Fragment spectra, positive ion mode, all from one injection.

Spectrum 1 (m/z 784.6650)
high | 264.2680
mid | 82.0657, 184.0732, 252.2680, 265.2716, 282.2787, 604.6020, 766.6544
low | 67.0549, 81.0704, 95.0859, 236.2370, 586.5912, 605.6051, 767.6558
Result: [M+H]+ of HexCer 18:1;O2/22:0, C46H89NO8 (rule-based lipid annotation). Retention time: 16.1 min.

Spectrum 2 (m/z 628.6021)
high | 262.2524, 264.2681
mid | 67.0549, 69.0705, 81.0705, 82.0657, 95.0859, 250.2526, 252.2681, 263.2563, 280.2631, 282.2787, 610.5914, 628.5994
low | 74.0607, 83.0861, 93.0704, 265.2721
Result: Main product ions: 250.2526 C17H32N+, 95.0859 C7H11+, 82.0657 C5H8N+, 81.0705 C6H9+, 69.0705 C5H9+, 67.0549 C5H7+. Fragments are those of a ceramide. Mass fits Cer 42:3;O2, C42H79NO3, as [M+H-H2O]+. Retention time: 16.1 min.

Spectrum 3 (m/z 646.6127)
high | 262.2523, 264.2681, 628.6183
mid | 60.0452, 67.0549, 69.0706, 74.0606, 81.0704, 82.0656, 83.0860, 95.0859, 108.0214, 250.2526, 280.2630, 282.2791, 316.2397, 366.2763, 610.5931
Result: ceramide; Cer 42:3;O2; C42H79NO3; [M+H]+. Retention time: 16.1 min.

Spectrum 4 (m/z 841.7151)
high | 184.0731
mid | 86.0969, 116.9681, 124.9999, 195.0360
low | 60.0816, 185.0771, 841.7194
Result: Peaks explained: 184.0731 C5H15NO4P+, 124.9999 C2H6O4P+, 86.0969 C5H12N+. [M+H]+ of SM 44:2;O2, C49H97N2O6P (rule-based lipid annotation). Retention time: 16.2 min.

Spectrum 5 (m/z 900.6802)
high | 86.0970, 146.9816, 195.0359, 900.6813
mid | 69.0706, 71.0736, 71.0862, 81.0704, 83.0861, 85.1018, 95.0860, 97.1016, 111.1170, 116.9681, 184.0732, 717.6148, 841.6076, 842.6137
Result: [M+Na]+ of PC O-44:5, C52H96NO7P. This ion alone may not settle the call. Retention time: 16.2 min.

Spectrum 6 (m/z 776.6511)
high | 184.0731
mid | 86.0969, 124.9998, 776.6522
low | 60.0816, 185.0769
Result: [M+H]+ of PC O-36:0, C44H90NO7P (rule-based lipid annotation). Retention time: 16.3 min.

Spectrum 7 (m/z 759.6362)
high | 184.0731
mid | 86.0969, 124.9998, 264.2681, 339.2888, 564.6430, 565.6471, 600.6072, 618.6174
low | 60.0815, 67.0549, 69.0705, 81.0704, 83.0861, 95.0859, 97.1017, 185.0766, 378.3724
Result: Main product ions: 184.0731 C5H15NO4P+, 124.9998 C2H6O4P+, 95.0859 C7H11+, 86.0969 C5H12N+. Composition C43H88N2O6P+; not identified further. Likely class: Organic phosphoric acids and derivatives. Retention time: 16.3 min.

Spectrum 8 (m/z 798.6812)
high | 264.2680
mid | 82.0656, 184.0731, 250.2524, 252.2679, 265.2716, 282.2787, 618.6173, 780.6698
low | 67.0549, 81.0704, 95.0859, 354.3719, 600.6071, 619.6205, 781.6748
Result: [M+H]+ of HexCer 18:1;O2/23:0, C47H91NO8 (rule-based lipid annotation). Double-bond positions are not determined. Retention time: 16.3 min.

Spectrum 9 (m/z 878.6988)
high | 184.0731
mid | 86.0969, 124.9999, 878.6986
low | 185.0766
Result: Main product ions: 184.0731 C5H15NO4P+, 124.9999 C2H6O4P+, 86.0969 C5H12N+. Level 3: PC O-44:5 | C52H96NO7P | [M+H]+. Sum composition; the individual chains are not resolved. Retention time: 16.4 min.

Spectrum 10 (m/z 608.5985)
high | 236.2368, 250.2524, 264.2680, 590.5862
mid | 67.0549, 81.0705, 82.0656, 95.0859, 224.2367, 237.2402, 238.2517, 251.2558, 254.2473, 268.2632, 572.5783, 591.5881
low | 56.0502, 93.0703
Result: [M+H]+ of Cer 39:1;O2, C39H77NO3 (rule-based lipid annotation). Retention time: 16.4 min.

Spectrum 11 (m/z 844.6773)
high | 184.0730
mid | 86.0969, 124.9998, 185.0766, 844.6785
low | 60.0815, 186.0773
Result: Peaks explained: 184.0730 C5H15NO4P+, 124.9998 C2H6O4P+, 86.0969 C5H12N+. Fragments are those of a phosphatidylcholine. Mass fits PC 40:1, C48H94NO8P, as [M+H]+. Retention time: 16.4 min.

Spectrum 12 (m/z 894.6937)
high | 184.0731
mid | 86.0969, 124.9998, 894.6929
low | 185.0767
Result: Assigned ions: 184.0731 C5H15NO4P+, 86.0969 C5H12N+. Level 3: PC 44:4 | C52H96NO8P | [M+H]+. Retention time: 16.4 min.

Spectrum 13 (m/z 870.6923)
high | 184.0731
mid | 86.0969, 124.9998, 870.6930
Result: Fragments are those of a phosphatidylcholine. Mass fits PC 42:2, C50H96NO8P, as [M+H]+. Retention time: 16.4 min.

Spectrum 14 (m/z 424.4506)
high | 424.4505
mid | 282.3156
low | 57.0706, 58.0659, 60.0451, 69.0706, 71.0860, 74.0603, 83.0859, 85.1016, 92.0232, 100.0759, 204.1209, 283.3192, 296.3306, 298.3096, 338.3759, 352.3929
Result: Fragments: 282.3156 C19H40N+, 100.0759 C5H10NO+, 58.0659 C3H8N+, 57.0706 C4H9+. Composition C28H58NO+; not identified further. Retention time: 16.5 min.

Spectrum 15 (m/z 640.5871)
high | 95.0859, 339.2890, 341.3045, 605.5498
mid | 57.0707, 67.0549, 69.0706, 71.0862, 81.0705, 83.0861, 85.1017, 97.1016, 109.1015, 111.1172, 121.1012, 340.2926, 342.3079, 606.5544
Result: Assigned ions: 95.0859 C7H11+, 71.0862 C5H11+. DG 18:0_18:1, C39H74O5, [M+NH4]+; diacylglycerol by its class-specific fragments. Retention time: 16.5 min.

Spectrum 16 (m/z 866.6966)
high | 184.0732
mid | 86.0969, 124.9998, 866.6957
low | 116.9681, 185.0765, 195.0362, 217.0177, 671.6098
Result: Fragments: 184.0732 C5H15NO4P+, 86.0969 C5H12N+. Formula only (level 4): ion C51H97NO7P+; adduct uncertain. Retention time: 16.5 min.

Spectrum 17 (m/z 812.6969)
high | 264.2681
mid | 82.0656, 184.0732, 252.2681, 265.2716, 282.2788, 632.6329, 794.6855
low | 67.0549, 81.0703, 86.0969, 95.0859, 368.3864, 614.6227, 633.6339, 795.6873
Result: Head-group and chain ions give hexosylceramide: HexCer 18:1;O2/24:0, C48H93NO8, [M+H]+. Retention time: 16.6 min.

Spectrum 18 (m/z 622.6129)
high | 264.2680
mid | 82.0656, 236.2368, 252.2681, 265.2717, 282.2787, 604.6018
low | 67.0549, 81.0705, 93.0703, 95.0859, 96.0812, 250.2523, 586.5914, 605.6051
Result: Cer 18:1;O2/22:0, C40H79NO3, [M+H]+; ceramide by its class-specific fragments. Retention time: 16.6 min.

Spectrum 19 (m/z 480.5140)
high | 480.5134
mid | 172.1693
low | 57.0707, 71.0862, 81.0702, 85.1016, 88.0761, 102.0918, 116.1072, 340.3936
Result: Peaks explained: 340.3936 C23H50N+, 172.1693 C10H22NO+, 71.0862 C5H11+, 57.0707 C4H9+. Likely formula C32H65NO ([M+H]+, ion C32H66NO+). Retention time: 16.6 min.
Candidates for C32H65NO [M+H]+, with the chance of each: CCCCCCCCCCCCCCCCCCCCCCN(C)C(=O)CCCCCCCC (in silico) 0.15; something else 0.85

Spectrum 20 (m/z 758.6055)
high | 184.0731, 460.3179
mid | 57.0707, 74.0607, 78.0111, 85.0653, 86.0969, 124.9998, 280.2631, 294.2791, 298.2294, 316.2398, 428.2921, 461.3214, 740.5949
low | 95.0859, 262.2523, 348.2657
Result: Fragments: 184.0731 C5H15NO4P+, 86.0969 C5H12N+. Composition C43H85NO7P+; not identified further. Likely class: Glycerophospholipids. Retention time: 16.7 min.

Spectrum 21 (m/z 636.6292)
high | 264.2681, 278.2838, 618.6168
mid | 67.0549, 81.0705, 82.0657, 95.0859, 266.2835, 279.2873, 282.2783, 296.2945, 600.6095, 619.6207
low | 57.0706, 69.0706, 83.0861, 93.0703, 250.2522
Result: Lipid: Cer 41:1;O2 (C41H81NO3, [M+H]+). Retention time: 16.8 min.

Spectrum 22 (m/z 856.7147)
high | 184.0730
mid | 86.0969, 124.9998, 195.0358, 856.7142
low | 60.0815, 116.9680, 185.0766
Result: Fragments: 184.0730 C5H15NO4P+, 124.9998 C2H6O4P+, 86.0969 C5H12N+. ether phosphatidylcholine; PC O-42:2; C50H98NO7P; [M+H]+. Sum composition; the individual chains are not resolved. Retention time: 16.8 min.

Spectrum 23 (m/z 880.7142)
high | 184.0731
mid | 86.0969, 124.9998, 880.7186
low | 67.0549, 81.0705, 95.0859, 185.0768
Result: Fragment formulas: 184.0731 C5H15NO4P+, 124.9998 C2H6O4P+, 86.0969 C5H12N+. Level 3: PC O-44:4 | C52H98NO7P | [M+H]+. Retention time: 16.9 min.

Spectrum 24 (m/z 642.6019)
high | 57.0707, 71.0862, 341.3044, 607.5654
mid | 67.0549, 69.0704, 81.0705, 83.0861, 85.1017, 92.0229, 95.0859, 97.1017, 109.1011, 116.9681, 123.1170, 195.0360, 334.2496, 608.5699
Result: Main product ions: 95.0859 C7H11+, 85.1017 C6H13+, 71.0862 C5H11+, 57.0707 C4H9+. Level 3: DG 18:0_18:0 | C39H76O5 | [M+NH4]+. Retention time: 17.0 min.

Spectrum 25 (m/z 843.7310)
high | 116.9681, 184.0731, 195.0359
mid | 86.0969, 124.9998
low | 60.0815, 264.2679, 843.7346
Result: sphingomyelin; SM 44:1;O2; C49H99N2O6P; [M+H]+. Sum composition; the individual chains are not resolved. Retention time: 17.0 min.

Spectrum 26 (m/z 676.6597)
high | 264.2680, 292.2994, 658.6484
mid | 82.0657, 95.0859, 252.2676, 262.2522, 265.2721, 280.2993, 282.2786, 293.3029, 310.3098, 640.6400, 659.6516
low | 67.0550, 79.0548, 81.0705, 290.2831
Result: Assigned ions: 640.6400 C44H82NO+, 82.0657 C5H8N+. Lipid: Cer 44:2;O2 (C44H85NO3, [M+H]+). Retention time: 17.1 min.

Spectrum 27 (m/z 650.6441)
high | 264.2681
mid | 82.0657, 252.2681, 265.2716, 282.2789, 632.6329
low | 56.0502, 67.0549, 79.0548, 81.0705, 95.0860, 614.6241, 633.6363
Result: Assigned ions: 614.6241 C42H80NO+, 282.2789 C18H36NO+, 82.0657 C5H8N+. Level 3: Cer 18:1;O2/24:0 | C42H83NO3 | [M+H]+. Retention time: 17.1 min.

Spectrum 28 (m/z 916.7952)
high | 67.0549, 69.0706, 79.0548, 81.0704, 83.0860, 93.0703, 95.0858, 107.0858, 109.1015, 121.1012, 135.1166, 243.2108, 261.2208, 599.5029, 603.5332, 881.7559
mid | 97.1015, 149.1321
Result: Ion formula probably C57H106NO7+. Retention time: 17.1 min.

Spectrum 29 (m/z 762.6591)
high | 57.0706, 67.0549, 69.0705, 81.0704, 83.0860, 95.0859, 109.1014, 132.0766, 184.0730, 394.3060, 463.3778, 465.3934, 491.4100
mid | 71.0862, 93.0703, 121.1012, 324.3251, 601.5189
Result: Main product ions: 95.0859 C7H11+, 81.0704 C6H9+, 67.0549 C5H7+, 57.0706 C4H9+. Level 4: C47H88NO6+. Retention time: 17.1 min.

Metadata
Organism: Homo sapiens
Acquired on: Q-Exactive MS
Study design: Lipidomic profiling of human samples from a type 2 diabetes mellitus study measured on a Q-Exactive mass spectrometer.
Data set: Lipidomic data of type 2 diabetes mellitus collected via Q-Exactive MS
Keywords: metabolomics
Accession: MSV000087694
